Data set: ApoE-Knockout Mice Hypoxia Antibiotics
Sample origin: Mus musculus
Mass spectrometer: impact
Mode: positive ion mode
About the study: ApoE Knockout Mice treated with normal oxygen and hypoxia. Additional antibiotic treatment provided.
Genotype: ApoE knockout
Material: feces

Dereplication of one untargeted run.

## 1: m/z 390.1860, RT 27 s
84.0435 15 C4H6NO+
86.0959 47 C5H12N+
129.0655 14 C5H9N2O2+
130.0502 32 C5H8NO3+
132.1025 100 C6H14NO2+
133.1050 12
148.0613 46 C5H10NO4+
153.0420 12 C7H7NO3+•
241.0817 31 C10H13N2O5+
259.0939 27 C10H15N2O6+
-> Ion C16H28N3O8+, likely [M+H]+ of C16H27N3O8; structure open.
Possible structures for C16H27N3O8 [M+H]+ (probability): Glu-Glu-Ile, CCC(C)C(NC(=O)C(CCC(=O)O)NC(=O)C(N)CCC(=O)O)C(=O)O 0.13 | Glu-Glu-Leu, CC(C)CC(NC(=O)C(CCC(=O)O)NC(=O)C(N)CCC(=O)O)C(=O)O 0.09 | something else 0.78

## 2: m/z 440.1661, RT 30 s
85.0503 11
119.0490 26 C8H7O+
123.0444 20 C7H7O2+
130.0511 11
136.0752 100 C8H10NO+
147.0435 19 C9H7O2+
165.0545 75 C9H9O3+
166.0564 9
182.0802 57 C9H12NO3+
203.1048 9
-> Ion C19H26N3O9+, likely [M+H]+ of C19H25N3O9; structure open.
Possible structures for C19H25N3O9 [M+H]+ (probability): Glu-Glu-Tyr, NC(CCC(=O)O)C(=O)NC(CCC(=O)O)C(=O)NC(Cc1ccc(O)cc1)C(=O)O 0.30 | something else 0.70

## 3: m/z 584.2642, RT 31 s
96.0450 13 C5H6NO+
126.0554 87 C6H8NO2+
138.0549 28 C7H8NO2+
144.0657 46 C6H10NO3+
168.0650 36 C8H10NO3+
186.0764 100 C8H12NO4+
204.0866 97 C8H14NO5+
219.1332 60 C9H19N2O4+
220.1364 27
558.0164 15
-> Ion C23H42N3O14+, likely [M+H]+ of C23H41N3O14; structure open.

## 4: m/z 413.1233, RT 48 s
97.0277 18 C5H5O2+
116.0168 7 C4H6NOS+
120.0091 6
120.9940 7
130.0493 6 C5H8NO3+
136.0615 100 C5H6N5+
137.0647 11
162.0225 22 C5H8NO3S+
172.0440 6
218.0505 7
-> Ion C15H21N6O6S+, likely [M+H]+ of C15H20N6O6S; structure open.
Possible structures for C15H20N6O6S [M+H]+ (probability): CC(=O)NC(CSCC1OC(n2cnc3c(N)ncnc32)C(O)C1O)C(=O)O (in silico) 0.22 | something else 0.78

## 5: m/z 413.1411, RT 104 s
120.0651 6 C4H10NO3+ (piece *NC(C(=O)O)C(C)O)
136.0619 100 C5H6N5+ protonated adenine
137.0629 7
162.0414 77 C6H4N5O+
163.0450 5
213.1234 6
281.0994 22 C10H13N6O4+ (piece *n1cnc2c(NC(=O)NC(C(=O)O)C(C)O)ncnc21)
-> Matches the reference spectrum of N6-Threonylcarbamoyladenosine. Formula C15H20N6O8, ion [M+H]+, structure CC(O)C(NC(=O)Nc1ncnc2c1ncn2C1OC(CO)C(O)C1O)C(=O)O.

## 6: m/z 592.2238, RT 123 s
126.0209 14 C2H8NO3S+
209.1328 100 C16H17+
210.1365 17
227.1417 23 C16H19O+
333.2211 53 C24H29O+
335.2347 16 C24H31O+
351.2310 39 C24H31O2+
458.2325 14 C23H38O7S+•
476.2447 39 C23H40O8S+•
478.2580 23
-> Composition C26H42NO10S2+; not identified further.

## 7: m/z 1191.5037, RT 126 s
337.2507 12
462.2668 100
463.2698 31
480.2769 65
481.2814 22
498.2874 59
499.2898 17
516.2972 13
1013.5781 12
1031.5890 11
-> Not annotated.

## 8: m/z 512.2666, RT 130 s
126.0218 100 C2H8NO3S+
159.1169 28 C12H15+
161.1320 25 C12H17+
208.0627 23 C7H14NO4S+
209.1325 42 C16H17+
319.2410 33 C24H31+
337.2514 58 C24H33O+
355.2630 35 C24H35O2+
462.2657 46
480.2743 26
-> Composition C26H42NO7S+; not identified further. Likely class: Steroids and steroid derivatives.

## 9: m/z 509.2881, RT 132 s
85.0279 28 C4H5O2+
126.0216 57 C2H8NO3S+
144.1015 24 C7H14NO2+
259.1909 43 C14H27O4+
297.2076 23
330.1733 23 C16H28NO4S+
383.2891 22 C21H39N2O4+
384.2726 100 C21H38NO5+
385.2771 30
509.2863 68 C23H45N2O8S+ precursor
-> Ion C23H45N2O8S+, likely [M+H]+ of C23H44N2O8S; structure open. Likely class: Fatty Acyls.
Possible structures for C23H44N2O8S [M+H]+ (probability): C[N+](C)(C)CC(CC(=O)[O-])OC(=O)CCCCCCCCCCCCC(=O)NCCS(=O)(=O)O (in silico) 0.22 | something else 0.78

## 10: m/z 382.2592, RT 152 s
85.0271 44
93.0632 12
95.0841 11
109.0991 15
144.1022 35 C7H14NO2+
161.1333 12 C12H17+
232.1180 100 C10H18NO5+
233.1232 10
261.1560 10
382.2580 13 C21H36NO5+ precursor
-> Lipid: CAR 14:3;O (C21H35NO5, [M+H]+).

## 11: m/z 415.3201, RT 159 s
85.0271 27
107.0850 33 C8H11+
145.1015 36 C11H13+
147.1174 26 C11H15+
159.1165 39 C12H15+
199.1472 28 C15H19+
213.1633 44 C16H21+
215.1795 28 C16H23+
255.2128 27
397.3081 100 C27H41O2+
-> [M+H-2H2O]+, C27H46O5, CC(CCCC(C)C1CCC2C3C(O)CC4CC(O)CCC4(C)C3CC(O)C12C)C(=O)O, trihydroxycholestanoic acid [level 2]

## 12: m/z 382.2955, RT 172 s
85.0277 98 C4H5O2+
95.0861 29 C7H11+
109.1005 77 C8H13+
123.1174 54 C9H15+
139.1116 18 C9H15O+
144.1020 73 C7H14NO2+
147.1163 33 C11H15+
203.1791 20 C15H23+
241.1431 26 C13H21O4+
382.2940 100 C22H40NO4+ precursor
-> Composition C22H40NO4+; not identified further.

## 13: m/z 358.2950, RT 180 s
85.0281 84 C4H5O2+
123.1182 11
129.0763 14
144.1008 22 C7H14NO2+
186.2227 9 C12H28N+
215.2042 17
216.1975 22
299.2219 15 C17H31O4+
356.3519 100
358.2919 38 C20H40NO4+ precursor
-> acylcarnitine; CAR 13:0; C20H39NO4; [M+H]+.

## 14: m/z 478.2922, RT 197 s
95.0844 11 C7H11+
104.1084 30
111.8424 14
124.9991 14 C2H6O4P+
184.0734 100 C5H15NO4P+
241.1290 10
306.2866 12
335.2581 12 C21H35O3+
337.2715 12 C21H37O3+
338.2779 14
-> Composition C23H45NO7P+; not identified further.

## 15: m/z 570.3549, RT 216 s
86.0968 9 C5H12N+
104.1064 28 C5H14NO+
124.9987 8 C2H6O4P+
173.0627 8
184.0730 100 C5H15NO4P+
198.9686 8
199.1034 8
203.0965 8
298.2263 8
568.3588 12
-> LPC 22:5, C30H52NO7P, [M+H]+; lysophosphatidylcholine by its class-specific fragments.

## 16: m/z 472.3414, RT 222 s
85.0284 70 C4H5O2+
95.0846 26 C7H11+
105.0691 31 C8H9+
107.0870 28
119.0850 28 C9H11+
131.0852 25 C10H11+
144.1010 31 C7H14NO2+
145.1025 23
147.1172 25 C11H15+
472.3414 100 C29H46NO4+ precursor
-> Composition C29H46NO4+; not identified further.

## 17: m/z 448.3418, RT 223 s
85.0280 43 C4H5O2+
91.0532 15 C7H7+
107.0851 29 C8H11+
119.0846 22 C9H11+
121.1016 19 C9H13+
133.1006 35 C10H13+
135.1176 19 C10H15+
144.1028 37 C7H14NO2+
165.0888 16
448.3425 100 C27H46NO4+ precursor
-> Level 3: CAR 20:4 | C27H45NO4 | [M+H]+.

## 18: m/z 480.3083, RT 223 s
121.1005 5 C9H13+
135.1150 5
155.0108 7 C3H8O5P+
173.0198 5 C3H10O6P+
308.2948 21 C20H38NO+
309.2971 4
339.2890 100 C21H39O3+
340.2948 18
341.2937 5
-> Fragments are those of a lysophosphatidylethanolamine. Mass fits LPE 18:1, C23H46NO7P, as [M+H]+.

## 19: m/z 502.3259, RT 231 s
86.0971 11 C5H12N+
104.1063 59 C5H14NO+
146.9812 13 C2H5NaO4P+
443.1840 7
443.2525 100 C21H41NaO6P+
444.2540 27
445.2680 22 C21H43NaO6P+
446.2748 5
499.3408 5
502.3218 17 C24H50NNaO6P+ precursor
-> Tentative: LPC O-16:1 (C24H50NO6P, [M+Na]+).

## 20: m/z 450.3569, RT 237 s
81.0676 21
85.0283 46 C4H5O2+
93.0689 19 C7H9+
95.0843 20
107.0848 11 C8H11+
109.1002 18 C8H13+
121.1038 12
137.1364 14
144.1024 37 C7H14NO2+
450.3559 100 C27H48NO4+ precursor
-> CAR 20:3, C27H47NO4, [M+H]+; acylcarnitine by its class-specific fragments. The chain is known only by its carbons and double bonds.

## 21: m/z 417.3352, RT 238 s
95.0842 24
97.0648 39 C6H9O+
131.0860 36 C10H11+
149.0968 40 C10H13O+
173.1349 28
175.1094 30
177.1270 100 C12H17O+
178.1312 26
381.3148 24 C27H41O+
399.3247 38 C27H43O2+
-> Composition C27H45O3+; not identified further.
Possible structures for C27H44O3 [M+H]+ (probability): Secalciferol, C=C1CCC(O)CC1=CC=C1CCCC2(C)C1CCC2C(C)CCC(O)C(C)(C)O 0.19 | 7alpha,12alpha-dihydroxycholest-4-en-3-one, CC(C)CCCC(C)C1CCC2C3C(O)CC4=CC(=O)CCC4(C)C3CC(O)C12C 0.04 | 7-keto-25-hydroxycholesterol, CC(CCCC(C)(C)O)C1CCC2C3C(=O)C=C4CC(O)CCC4(C)C3CCC12C 0.03 | 7alpha,24-dihydroxycholest-4-en-3-one, CC(C)C(O)CCC(C)C1CCC2C3C(O)CC4=CC(=O)CCC4(C)C3CCC12C 0.03 | something else 0.71

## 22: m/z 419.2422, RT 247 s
95.0854 17 C7H11+
107.0848 12 C8H11+
181.0878 16
191.0730 12
195.1046 13
197.0814 100 C10H13O4+
205.0869 11 C12H13O3+
231.0996 14
235.0961 10 C13H15O4+
237.1094 10
-> Composition C24H35O6+; not identified further. Likely class: Prenol lipids.

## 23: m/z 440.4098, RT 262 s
102.0918 20 C5H12NO+
123.1165 7 C9H15+
125.0001 8
184.0759 15
283.2634 75 C18H35O2+
284.2665 30
300.2910 16 C18H38NO2+
340.3208 100 C21H42NO2+
341.3234 31
440.4077 24 C27H54NO3+ precursor
-> Ion C27H54NO3+, likely [M+H]+ of C27H53NO3; structure open.
Possible structures for C27H53NO3 [M+H]+ (probability): CCCCCCCCCCCCCCCC(=O)OCCN1C(C)(C)CC(O)CC1(C)C (in silico) 0.21 | something else 0.79

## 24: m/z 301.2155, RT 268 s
93.0695 10 C7H9+
117.0678 25
131.0876 32
132.0857 11
133.1011 100 C10H13+
134.1057 12
147.1189 9
159.1159 7 C12H15+
173.1329 24 C13H17+
185.1321 14 C14H17+
-> Composition C20H29O2+; not identified further.

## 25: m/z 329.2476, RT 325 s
91.0535 68 C7H7+
105.0702 59 C8H9+
117.0698 52 C9H9+
119.0848 51 C9H11+
131.0859 88 C10H11+
133.1022 62
145.1017 100 C11H13+
147.1165 49 C11H15+
159.1178 77
173.1327 50 C13H17+
-> Composition C22H33O2+; not identified further.

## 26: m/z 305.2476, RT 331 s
91.0537 72 C7H7+
93.0691 48 C7H9+
105.0691 84 C8H9+
107.0843 83
117.0693 54 C9H9+
119.0855 56 C9H11+
121.1006 82 C9H13+
131.0862 90 C10H11+
133.1004 100 C10H13+
147.1183 82
-> Composition C20H33O2+; not identified further.

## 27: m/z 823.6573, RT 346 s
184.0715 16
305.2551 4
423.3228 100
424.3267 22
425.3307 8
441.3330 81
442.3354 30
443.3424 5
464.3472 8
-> Composition C54H88NaO4+; not identified further.
